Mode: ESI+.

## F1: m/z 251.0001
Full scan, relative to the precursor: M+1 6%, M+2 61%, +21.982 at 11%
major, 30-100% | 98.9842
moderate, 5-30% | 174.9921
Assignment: C6H14Cl2O4P+; most likely C6H13Cl2O4P as [M+H]+. No structure assigned. Class: Organic phosphoric acids and derivatives. (p = 0.95). tR 742 s. Collision energy 32.
Structure candidates for C6H13Cl2O4P [M+H]+, most likely first: Bis-(1-chloro-2-propyl) phosphate, CC(CCl)OP(=O)(O)OC(C)CCl (48%); none of these (52%)

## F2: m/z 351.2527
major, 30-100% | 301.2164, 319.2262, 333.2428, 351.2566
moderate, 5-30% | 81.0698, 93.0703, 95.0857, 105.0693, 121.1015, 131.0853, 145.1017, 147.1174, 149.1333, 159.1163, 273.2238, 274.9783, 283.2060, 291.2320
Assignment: Ion formula C21H35O4+; adduct and structure open. (p = 1.00). tR 744 s. Collision energy 32.
Fragment ions: 351.2566: C21H35O4+ (precursor); 333.2428: C21H33O3+ loss of H2O; 319.2262: C20H31O3+ loss of CH4O; 301.2164: C20H29O2+ loss of CH6O2; 291.2320: C19H31O2+ loss of C2H4O2; 283.2060: C20H27O+ loss of CH8O3; 159.1163: C12H15+; 149.1333: C11H17+; 147.1174: C11H15+; 145.1017: C11H13+; 131.0853: C10H11+; 121.1015: C9H13+; 105.0693: C8H9+; 95.0857: C7H11+; 93.0703: C7H9+; 81.0698: C6H9+

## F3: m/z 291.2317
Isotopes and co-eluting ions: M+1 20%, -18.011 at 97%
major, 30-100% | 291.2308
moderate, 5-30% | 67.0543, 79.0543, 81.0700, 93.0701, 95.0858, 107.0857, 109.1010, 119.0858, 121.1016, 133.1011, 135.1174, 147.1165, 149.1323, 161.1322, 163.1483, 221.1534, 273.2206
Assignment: Ion formula C19H31O2+; adduct and structure open. Class: Fatty Acyls. (p = 1.00). tR 746 s. Collision energy 32.
Fragment ions: 291.2308: C19H31O2+ (precursor); 273.2206: C19H29O+ loss of H2O; 221.1534: C14H21O2+ loss of C5H10; 163.1483: C12H19+; 161.1322: C12H17+; 149.1323: C11H17+; 147.1165: C11H15+; 135.1174: C10H15+; 133.1011: C10H13+; 121.1016: C9H13+; 119.0858: C9H11+; 109.1010: C8H13+; 107.0857: C8H11+; 95.0858: C7H11+; 93.0701: C7H9+; 81.0700: C6H9+; 79.0543: C6H7+; 67.0543: C5H7+

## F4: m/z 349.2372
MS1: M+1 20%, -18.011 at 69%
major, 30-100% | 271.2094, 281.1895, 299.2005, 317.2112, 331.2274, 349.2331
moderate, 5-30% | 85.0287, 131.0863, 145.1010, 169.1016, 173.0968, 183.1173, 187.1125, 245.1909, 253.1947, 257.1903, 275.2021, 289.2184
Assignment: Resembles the [M+H-H2O]+ spectrum of Prostaglandin E2 (CCCCCC(O)C=CC1C(O)CC(=O)C1CC=CCCCC(=O)O, m/z 335.2217); the precursor differs by +CH2. (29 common, 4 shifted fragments) Ion formula C21H33O4+. The link is tentative. tR 732 s. Collision energy 32.
Fragment ions: 331.2274: C21H31O3+ loss of H2O; 317.2112: C20H29O3+ loss of CH4O; 299.2005: C20H27O2+ loss of CH6O2; 281.1895: C20H25O+ loss of CH8O3; 257.1903: C18H25O+ loss of C3H8O3; 253.1947: C19H25+ loss of C2H8O4; 245.1909: C17H25O+; 187.1125: C13H15O+; 183.1173: C14H15+; 173.0968: C12H13O+; 169.1016: C13H13+; 145.1010: C11H13+; 131.0863: C10H11+; 85.0287: C4H5O2+

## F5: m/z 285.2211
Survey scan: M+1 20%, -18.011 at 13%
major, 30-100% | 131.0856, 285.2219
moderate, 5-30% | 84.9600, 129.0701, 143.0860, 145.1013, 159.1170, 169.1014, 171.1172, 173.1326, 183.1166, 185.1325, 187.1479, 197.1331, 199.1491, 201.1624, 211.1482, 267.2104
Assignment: Ion formula C20H29O+; adduct and structure open. (p = 1.00). tR 750 s. Collision energy 32.
Fragment ions: 285.2219: C20H29O+ (precursor); 267.2104: C20H27+ loss of H2O; 211.1482: C16H19+ loss of C4H10O; 199.1491: C15H19+ loss of C5H10O; 197.1331: C15H17+ loss of C5H12O; 187.1479: C14H19+ loss of C6H10O; 185.1325: C14H17+; 183.1166: C14H15+; 173.1326: C13H17+; 171.1172: C13H15+; 169.1014: C13H13+; 159.1170: C12H15+; 145.1013: C11H13+; 143.0860: C11H11+; 131.0856: C10H11+; 129.0701: C10H9+

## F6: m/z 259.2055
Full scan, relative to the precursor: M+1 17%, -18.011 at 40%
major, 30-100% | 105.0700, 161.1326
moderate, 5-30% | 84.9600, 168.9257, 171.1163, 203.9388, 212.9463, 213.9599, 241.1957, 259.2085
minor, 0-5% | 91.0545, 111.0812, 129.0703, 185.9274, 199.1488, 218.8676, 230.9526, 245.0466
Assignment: Ion formula C18H27O+; adduct and structure open. (p = 0.99). tR 750 s. Collision energy 32.
Fragment ions: 259.2085: C18H27O+ (precursor); 241.1957: C18H25+ loss of H2O; 171.1163: C13H15+ loss of C5H12O; 161.1326: C12H17+ loss of C6H10O; 129.0703: C10H9+; 105.0700: C8H9+; 91.0545: C7H7+

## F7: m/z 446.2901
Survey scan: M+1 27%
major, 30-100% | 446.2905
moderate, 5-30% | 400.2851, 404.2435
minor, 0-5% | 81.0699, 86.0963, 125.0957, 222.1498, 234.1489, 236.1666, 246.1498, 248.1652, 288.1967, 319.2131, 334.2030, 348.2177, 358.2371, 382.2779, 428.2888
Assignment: Ion formula C26H40NO5+; adduct and structure open. (p = 0.95). tR 722 s. Collision energy 32.
Fragment ions: 446.2905: C26H40NO5+ (precursor); 404.2435: C23H34NO5+ loss of C3H6; 400.2851: C25H38NO3+ loss of CH2O2; 358.2371: C22H32NO3+ loss of C4H8O2; 348.2177: C20H30NO4+ loss of C6H10O; 288.1967: C18H26NO2+; 248.1652: C15H22NO2+; 246.1498: C15H20NO2+; 234.1489: C14H20NO2+; 222.1498: C13H20NO2+; 125.0957: C8H13O+; 86.0963: C5H12N+; 81.0699: C6H9+

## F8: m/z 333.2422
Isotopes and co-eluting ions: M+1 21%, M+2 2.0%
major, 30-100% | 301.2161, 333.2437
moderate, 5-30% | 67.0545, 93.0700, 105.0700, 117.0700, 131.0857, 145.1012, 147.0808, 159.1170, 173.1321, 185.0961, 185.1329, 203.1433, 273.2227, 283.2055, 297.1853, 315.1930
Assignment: Level 3: related to the [M+H-H2O]+ ion of Prostaglandin A1, CCCCCC(O)C=CC1C=CC(=O)C1CCCCCCC(=O)O, with +CH2 (+14.0157 Da). 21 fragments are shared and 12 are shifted. That gives C21H33O3+. Most simply one more CH2 (methylated form or homolog), position undetermined. The formula is firmer than the structure. Possibly an in-source product of F2. tR 744 s. Collision energy 32.
Fragment ions: 333.2437: C21H33O3+ (precursor); 301.2161: C20H29O2+ loss of CH4O; 283.2055: C20H27O+ loss of CH6O2; 203.1433: C14H19O+; 185.1329: C14H17+; 173.1321: C13H17+; 159.1170: C12H15+; 147.0808: C10H11O+; 145.1012: C11H13+; 131.0857: C10H11+; 117.0700: C9H9+; 105.0700: C8H9+; 93.0700: C7H9+; 67.0545: C5H7+

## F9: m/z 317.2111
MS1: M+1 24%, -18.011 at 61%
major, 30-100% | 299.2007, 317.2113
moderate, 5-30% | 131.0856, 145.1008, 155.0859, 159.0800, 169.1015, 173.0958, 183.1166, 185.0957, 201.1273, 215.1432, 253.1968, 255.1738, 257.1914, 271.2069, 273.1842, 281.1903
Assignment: Ion formula C20H29O3+; adduct and structure open. (p = 1.00). tR 731 s. Collision energy 32.
Fragment ions: 317.2113: C20H29O3+ (precursor); 299.2007: C20H27O2+ loss of H2O; 281.1903: C20H25O+ loss of 2 H2O; 273.1842: C18H25O2+ loss of C2H4O; 271.2069: C19H27O+ loss of CH2O2; 255.1738: C18H23O+ loss of C2H6O2; 215.1432: C15H19O+; 201.1273: C14H17O+; 185.0957: C13H13O+; 183.1166: C14H15+; 173.0958: C12H13O+; 169.1015: C13H13+; 159.0800: C11H11O+; 155.0859: C12H11+; 145.1008: C11H13+; 131.0856: C10H11+

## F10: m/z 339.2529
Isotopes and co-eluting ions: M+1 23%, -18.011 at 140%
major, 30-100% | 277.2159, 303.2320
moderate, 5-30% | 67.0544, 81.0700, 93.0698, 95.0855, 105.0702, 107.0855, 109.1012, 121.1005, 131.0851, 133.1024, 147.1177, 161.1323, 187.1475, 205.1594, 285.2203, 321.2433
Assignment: Ion formula C20H35O4+; adduct and structure open. (p = 1.00). tR 749 s. Collision energy 32.
Fragment ions: 321.2433: C20H33O3+ loss of H2O; 303.2320: C20H31O2+ loss of 2 H2O; 277.2159: C18H29O2+ loss of C2H6O2; 205.1594: C14H21O+; 161.1323: C12H17+; 147.1177: C11H15+; 131.0851: C10H11+; 121.1005: C9H13+; 109.1012: C8H13+; 107.0855: C8H11+; 105.0702: C8H9+; 95.0855: C7H11+; 93.0698: C7H9+; 81.0700: C6H9+; 67.0544: C5H7+

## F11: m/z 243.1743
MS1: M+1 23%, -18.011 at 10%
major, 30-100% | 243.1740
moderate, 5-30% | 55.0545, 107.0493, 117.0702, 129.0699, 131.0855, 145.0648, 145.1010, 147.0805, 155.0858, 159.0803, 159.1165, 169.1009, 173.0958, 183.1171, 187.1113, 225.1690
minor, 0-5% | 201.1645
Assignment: Ion formula C17H23O+; adduct and structure open. (p = 1.00). tR 733 s. Collision energy 32.
Fragment ions: 243.1740: C17H23O+ (precursor); 201.1645: C15H21+ loss of C2H2O; 187.1113: C13H15O+ loss of C4H8; 183.1171: C14H15+ loss of C3H8O; 173.0958: C12H13O+ loss of C5H10; 169.1009: C13H13+ loss of C4H10O; 159.1165: C12H15+ loss of C5H8O; 159.0803: C11H11O+ loss of C6H12; 155.0858: C12H11+ loss of C5H12O; 147.0805: C10H11O+ loss of C7H12; 145.1010: C11H13+ loss of C6H10O; 145.0648: C10H9O+ loss of C7H14; 131.0855: C10H11+; 129.0699: C10H9+; 117.0702: C9H9+; 107.0493: C7H7O+; 55.0545: C4H7+

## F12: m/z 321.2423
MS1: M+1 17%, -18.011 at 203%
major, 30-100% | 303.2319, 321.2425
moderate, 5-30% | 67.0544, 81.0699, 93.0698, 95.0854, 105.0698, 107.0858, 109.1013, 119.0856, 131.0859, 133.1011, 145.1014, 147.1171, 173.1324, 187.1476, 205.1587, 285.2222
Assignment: Ion formula C20H33O3+; adduct and structure open. (p = 1.00). tR 749 s. Collision energy 32.
Fragment ions: 321.2425: C20H33O3+ (precursor); 303.2319: C20H31O2+ loss of H2O; 285.2222: C20H29O+ loss of 2 H2O; 205.1587: C14H21O+; 187.1476: C14H19+; 173.1324: C13H17+; 147.1171: C11H15+; 145.1014: C11H13+; 133.1011: C10H13+; 131.0859: C10H11+; 119.0856: C9H11+; 109.1013: C8H13+; 107.0858: C8H11+; 105.0698: C8H9+; 95.0854: C7H11+; 93.0698: C7H9+; 81.0699: C6H9+; 67.0544: C5H7+

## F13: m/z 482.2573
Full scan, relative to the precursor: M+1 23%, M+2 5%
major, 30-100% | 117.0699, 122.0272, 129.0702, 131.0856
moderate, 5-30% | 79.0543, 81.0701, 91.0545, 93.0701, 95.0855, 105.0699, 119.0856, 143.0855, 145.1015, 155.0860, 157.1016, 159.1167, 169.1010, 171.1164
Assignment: C25H40NO6S+; most likely C25H39NO6S as [M+H]+. No structure assigned. (p = 0.93). tR 742 s. Collision energy 32.
Fragment ions: 171.1164: C13H15+; 169.1010: C13H13+; 159.1167: C12H15+; 157.1016: C12H13+; 155.0860: C12H11+; 145.1015: C11H13+; 143.0855: C11H11+; 131.0856: C10H11+; 129.0702: C10H9+; 122.0272: C3H8NO2S+; 119.0856: C9H11+; 117.0699: C9H9+; 105.0699: C8H9+; 95.0855: C7H11+; 93.0701: C7H9+; 91.0545: C7H7+; 81.0701: C6H9+; 79.0543: C6H7+

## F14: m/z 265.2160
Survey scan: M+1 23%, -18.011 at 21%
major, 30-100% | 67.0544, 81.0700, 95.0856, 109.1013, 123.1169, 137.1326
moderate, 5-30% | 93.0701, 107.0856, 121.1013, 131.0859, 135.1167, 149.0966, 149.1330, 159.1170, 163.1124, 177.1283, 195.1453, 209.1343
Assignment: Unknown. tR 744 s. Collision energy 32.

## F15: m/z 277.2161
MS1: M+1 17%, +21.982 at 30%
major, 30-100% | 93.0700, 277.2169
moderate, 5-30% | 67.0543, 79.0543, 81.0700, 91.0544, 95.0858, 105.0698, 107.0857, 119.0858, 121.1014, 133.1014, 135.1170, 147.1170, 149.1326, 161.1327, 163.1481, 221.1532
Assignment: Ion formula C18H29O2+; adduct and structure open. (p = 1.00). tR 744 s. Collision energy 32.
Fragment ions: 277.2169: C18H29O2+ (precursor); 221.1532: C14H21O2+ loss of C4H8; 163.1481: C12H19+; 161.1327: C12H17+; 149.1326: C11H17+; 147.1170: C11H15+; 135.1170: C10H15+; 133.1014: C10H13+; 121.1014: C9H13+; 119.0858: C9H11+; 107.0857: C8H11+; 105.0698: C8H9+; 95.0858: C7H11+; 93.0700: C7H9+; 91.0544: C7H7+; 81.0700: C6H9+; 79.0543: C6H7+; 67.0543: C5H7+

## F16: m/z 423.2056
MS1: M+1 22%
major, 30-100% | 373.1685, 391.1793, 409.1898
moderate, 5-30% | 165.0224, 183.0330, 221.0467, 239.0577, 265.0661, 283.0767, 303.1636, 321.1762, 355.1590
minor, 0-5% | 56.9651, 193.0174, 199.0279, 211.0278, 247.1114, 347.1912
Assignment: No annotation. tR 731 s. Collision energy 32.

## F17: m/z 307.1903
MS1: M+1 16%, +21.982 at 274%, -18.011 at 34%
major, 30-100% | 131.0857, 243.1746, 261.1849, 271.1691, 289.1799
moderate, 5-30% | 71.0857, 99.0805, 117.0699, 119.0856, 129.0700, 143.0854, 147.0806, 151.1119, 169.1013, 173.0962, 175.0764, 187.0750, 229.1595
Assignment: Ion formula C18H27O4+; adduct and structure open. (p = 1.00). tR 731 s. Collision energy 32.
Fragment ions: 289.1799: C18H25O3+ loss of H2O; 271.1691: C18H23O2+ loss of 2 H2O; 261.1849: C17H25O2+ loss of CH2O2; 243.1746: C17H23O+ loss of CH2O2 + H2O; 229.1595: C16H21O+ loss of C2H6O3; 175.0764: C11H11O2+; 173.0962: C12H13O+; 151.1119: C10H15O+; 147.0806: C10H11O+; 143.0854: C11H11+; 131.0857: C10H11+; 129.0700: C10H9+; 119.0856: C9H11+; 117.0699: C9H9+; 99.0805: C6H11O+; 71.0857: C5H11+

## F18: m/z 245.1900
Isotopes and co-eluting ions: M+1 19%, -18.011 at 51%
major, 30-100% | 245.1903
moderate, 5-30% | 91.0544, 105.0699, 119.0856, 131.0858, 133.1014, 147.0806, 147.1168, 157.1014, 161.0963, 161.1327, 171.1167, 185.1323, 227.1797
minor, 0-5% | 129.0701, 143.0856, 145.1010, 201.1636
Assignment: Ion formula C17H25O+; adduct and structure open. (p = 1.00). tR 732 s. Collision energy 32.
Fragment ions: 245.1903: C17H25O+ (precursor); 227.1797: C17H23+ loss of H2O; 201.1636: C15H21+ loss of C2H4O; 185.1323: C14H17+ loss of C3H8O; 171.1167: C13H15+ loss of C4H10O; 161.1327: C12H17+ loss of C5H8O; 161.0963: C11H13O+ loss of C6H12; 157.1014: C12H13+ loss of C5H12O; 147.1168: C11H15+ loss of C6H10O; 147.0806: C10H11O+ loss of C7H14; 145.1010: C11H13+; 143.0856: C11H11+; 133.1014: C10H13+; 131.0858: C10H11+; 129.0701: C10H9+; 119.0856: C9H11+; 105.0699: C8H9+; 91.0544: C7H7+

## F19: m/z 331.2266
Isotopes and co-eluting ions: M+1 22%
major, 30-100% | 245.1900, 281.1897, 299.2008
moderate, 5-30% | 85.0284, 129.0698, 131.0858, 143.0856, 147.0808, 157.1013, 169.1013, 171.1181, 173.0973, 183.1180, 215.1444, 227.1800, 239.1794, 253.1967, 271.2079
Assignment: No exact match. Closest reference: Prostaglandin E2, CCCCCC(O)C=CC1C(O)CC(=O)C1CC=CCCCC(=O)O ([M+H-2H2O]+ 317.2111), shifted by +14.0157 (+CH2). 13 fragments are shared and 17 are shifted. Ion formula C21H31O3+. The formula is firmer than the structure. tR 732 s. Collision energy 32.
Fragment ions: 299.2008: C20H27O2+ loss of CH4O; 281.1897: C20H25O+ loss of CH6O2; 245.1900: C17H25O+ loss of C4H6O2; 239.1794: C18H23+ loss of C3H8O3; 227.1800: C17H23+; 169.1013: C13H13+; 157.1013: C12H13+; 147.0808: C10H11O+; 143.0856: C11H11+; 131.0858: C10H11+; 129.0698: C10H9+

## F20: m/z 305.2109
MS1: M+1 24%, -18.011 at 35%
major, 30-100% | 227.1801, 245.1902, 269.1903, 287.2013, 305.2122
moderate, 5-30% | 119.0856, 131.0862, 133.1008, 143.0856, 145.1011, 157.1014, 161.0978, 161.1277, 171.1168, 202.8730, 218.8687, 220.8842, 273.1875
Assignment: Ion formula C19H29O3+; adduct and structure open. (p = 1.00). tR 738 s. Collision energy 32.
Fragment ions: 305.2122: C19H29O3+ (precursor); 287.2013: C19H27O2+ loss of H2O; 269.1903: C19H25O+ loss of 2 H2O; 245.1902: C17H25O+ loss of C2H4O2; 227.1801: C17H23+ loss of C2H6O3; 171.1168: C13H15+; 157.1014: C12H13+; 145.1011: C11H13+; 143.0856: C11H11+; 133.1008: C10H13+; 131.0862: C10H11+; 119.0856: C9H11+

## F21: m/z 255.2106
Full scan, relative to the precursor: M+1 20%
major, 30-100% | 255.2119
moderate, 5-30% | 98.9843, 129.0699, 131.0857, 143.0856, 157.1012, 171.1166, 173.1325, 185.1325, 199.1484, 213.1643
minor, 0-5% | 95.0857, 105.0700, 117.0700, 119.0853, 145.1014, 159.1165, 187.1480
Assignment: Ion formula C19H27+; adduct and structure open. (p = 0.99). tR 745 s. Collision energy 32.
Fragment ions: 255.2119: C19H27+ (precursor); 213.1643: C16H21+ loss of C3H6; 199.1484: C15H19+ loss of C4H8; 187.1480: C14H19+ loss of C5H8; 185.1325: C14H17+ loss of C5H10; 173.1325: C13H17+ loss of C6H10; 171.1166: C13H15+ loss of C6H12; 159.1165: C12H15+ loss of C7H12; 157.1012: C12H13+ loss of C7H14; 145.1014: C11H13+; 143.0856: C11H11+; 131.0857: C10H11+; 129.0699: C10H9+; 119.0853: C9H11+; 117.0700: C9H9+; 105.0700: C8H9+; 95.0857: C7H11+

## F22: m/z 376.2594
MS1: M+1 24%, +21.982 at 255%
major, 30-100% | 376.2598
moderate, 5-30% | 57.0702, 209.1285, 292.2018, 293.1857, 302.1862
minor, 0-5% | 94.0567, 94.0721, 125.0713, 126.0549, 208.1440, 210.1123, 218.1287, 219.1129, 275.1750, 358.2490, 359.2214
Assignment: Ion formula C21H34N3O3+; adduct and structure open. Class: Benzene and substituted derivatives. (p = 0.97). tR 746 s. Collision energy 32.
Fragment ions: 376.2598: C21H34N3O3+ (precursor); 358.2490: C21H32N3O2+ loss of H2O; 302.1862: C17H24N3O2+ loss of C4H10O; 293.1857: C16H25N2O3+ loss of C5H9N; 292.2018: C16H26N3O2+ loss of C5H8O; 275.1750: C16H23N2O2+; 219.1129: C12H15N2O2+; 218.1287: C12H16N3O+; 210.1123: C11H16NO3+; 209.1285: C11H17N2O2+; 208.1440: C11H18N3O+; 126.0549: C6H8NO2+; 125.0713: C6H9N2O+; 57.0702: C4H9+

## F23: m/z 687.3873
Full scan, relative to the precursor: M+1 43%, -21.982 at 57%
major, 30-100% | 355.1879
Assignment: Ion formula C40H56NaO8+; adduct and structure open. (p = 0.90). tR 721 s. Collision energy 32.
Fragment ions: 355.1879: C20H28NaO4+

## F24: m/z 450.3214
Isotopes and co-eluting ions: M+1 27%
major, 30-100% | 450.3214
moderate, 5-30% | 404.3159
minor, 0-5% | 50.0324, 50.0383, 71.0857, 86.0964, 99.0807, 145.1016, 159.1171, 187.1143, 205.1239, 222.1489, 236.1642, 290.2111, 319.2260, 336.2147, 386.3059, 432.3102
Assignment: Ion formula C26H44NO5+; adduct and structure open. (p = 0.98). tR 718 s. Collision energy 32.
Fragment ions: 450.3214: C26H44NO5+ (precursor); 432.3102: C26H42NO4+ loss of H2O; 404.3159: C25H42NO3+ loss of CH2O2; 386.3059: C25H40NO2+ loss of CH2O2 + H2O; 319.2260: C20H31O3+; 290.2111: C18H28NO2+; 236.1642: C14H22NO2+; 222.1489: C13H20NO2+; 159.1171: C12H15+; 145.1016: C11H13+; 99.0807: C6H11O+; 86.0964: C5H12N+; 71.0857: C5H11+

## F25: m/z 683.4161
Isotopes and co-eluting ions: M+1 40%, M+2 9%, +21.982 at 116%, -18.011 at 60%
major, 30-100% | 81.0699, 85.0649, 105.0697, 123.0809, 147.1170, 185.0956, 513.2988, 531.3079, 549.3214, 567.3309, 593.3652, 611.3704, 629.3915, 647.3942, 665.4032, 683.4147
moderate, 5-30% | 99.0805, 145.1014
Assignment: Ion formula C40H59O9+; adduct and structure open. (p = 0.90). tR 749 s. Collision energy 32.
Fragment ions: 683.4147: C40H59O9+ (precursor); 665.4032: C40H57O8+ loss of H2O; 647.3942: C40H55O7+ loss of 2 H2O; 593.3652: C40H49O4+ loss of H10O5; 567.3309: C34H47O7+; 549.3214: C34H45O6+; 185.0956: C13H13O+; 147.1170: C11H15+; 145.1014: C11H13+; 123.0809: C8H11O+; 105.0697: C8H9+; 99.0805: C6H11O+; 85.0649: C5H9O+; 81.0699: C6H9+

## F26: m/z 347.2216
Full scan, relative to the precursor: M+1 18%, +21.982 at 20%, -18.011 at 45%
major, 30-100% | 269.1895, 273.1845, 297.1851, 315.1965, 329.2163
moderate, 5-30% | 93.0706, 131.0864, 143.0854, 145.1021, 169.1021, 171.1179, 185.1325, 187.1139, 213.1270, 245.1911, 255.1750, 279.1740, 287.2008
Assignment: Ion formula C21H31O4+; adduct and structure open. (p = 1.00). tR 740 s. Collision energy 32.
Fragment ions: 315.1965: C20H27O3+ loss of CH4O; 297.1851: C20H25O2+ loss of CH6O2; 287.2008: C19H27O2+ loss of C2H4O2; 279.1740: C20H23O+ loss of CH8O3; 273.1845: C18H25O2+ loss of C3H6O2; 269.1895: C19H25O+ loss of C2H6O3; 255.1750: C18H23O+ loss of C3H8O3; 245.1911: C17H25O+; 213.1270: C15H17O+; 185.1325: C14H17+; 171.1179: C13H15+; 169.1021: C13H13+; 145.1021: C11H13+; 143.0854: C11H11+; 131.0864: C10H11+; 93.0706: C7H9+

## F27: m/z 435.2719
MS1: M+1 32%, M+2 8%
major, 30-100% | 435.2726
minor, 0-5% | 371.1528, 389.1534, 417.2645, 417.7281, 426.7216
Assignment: Not annotated. tR 725 s. Collision energy 32.

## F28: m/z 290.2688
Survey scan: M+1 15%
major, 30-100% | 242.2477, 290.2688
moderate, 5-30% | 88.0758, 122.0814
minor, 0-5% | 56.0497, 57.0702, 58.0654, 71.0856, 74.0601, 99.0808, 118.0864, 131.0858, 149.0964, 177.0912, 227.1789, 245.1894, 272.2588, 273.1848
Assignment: Ion formula C16H36NO3+; adduct and structure open. Class: Organonitrogen compounds. (p = 0.99). tR 739 s. Collision energy 32.
Fragment ions: 290.2688: C16H36NO3+ (precursor); 272.2588: C16H34NO2+ loss of H2O; 242.2477: C15H32NO+ loss of CH4O2; 122.0814: C4H12NO3+; 118.0864: C5H12NO2+; 88.0758: C4H10NO+; 74.0601: C3H8NO+; 71.0856: C5H11+; 58.0654: C3H8N+; 57.0702: C4H9+; 56.0497: C3H6N+

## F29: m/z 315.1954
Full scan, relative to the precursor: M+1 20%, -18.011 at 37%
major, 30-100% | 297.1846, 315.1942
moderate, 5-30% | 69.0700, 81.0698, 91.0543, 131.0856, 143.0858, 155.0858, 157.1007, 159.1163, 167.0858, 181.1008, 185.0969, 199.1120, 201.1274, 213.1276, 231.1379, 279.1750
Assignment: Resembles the [M+H-H2O]+ spectrum of prostaglandin J2 (CCCCCC(O)C=CC1=C(C=CCCCCC(=O)O)CCC1=O, m/z 317.2111); the precursor differs by -H2. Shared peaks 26, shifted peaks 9. Ion formula C20H27O3+. Treat the relationship as a lead only. May be an in-source fragment of F26. tR 744 s. Collision energy 32.
Fragment ions: 315.1942: C20H27O3+ (precursor); 297.1846: C20H25O2+ loss of H2O; 279.1750: C20H23O+ loss of 2 H2O; 213.1276: C15H17O+; 201.1274: C14H17O+; 199.1120: C14H15O+; 185.0969: C13H13O+; 181.1008: C14H13+; 167.0858: C13H11+; 157.1007: C12H13+; 155.0858: C12H11+; 143.0858: C11H11+; 131.0856: C10H11+; 91.0543: C7H7+; 81.0698: C6H9+; 69.0700: C5H9+

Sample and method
Species: Homo sapiens
MS platform: Thermo Q Exactive HF-X Orbitrap
Preparation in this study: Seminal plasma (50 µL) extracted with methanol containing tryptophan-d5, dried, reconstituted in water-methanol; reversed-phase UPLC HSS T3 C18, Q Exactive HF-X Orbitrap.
Run details: birth outcome: Not-live birth; material: seminal plasma; clinical group: low semen quality; seminal quality: LSQ; chromatography: Reversed phase; Acquity UPLC HSS T3 C18 (100 x 2.1mm, 1.8um)
Study: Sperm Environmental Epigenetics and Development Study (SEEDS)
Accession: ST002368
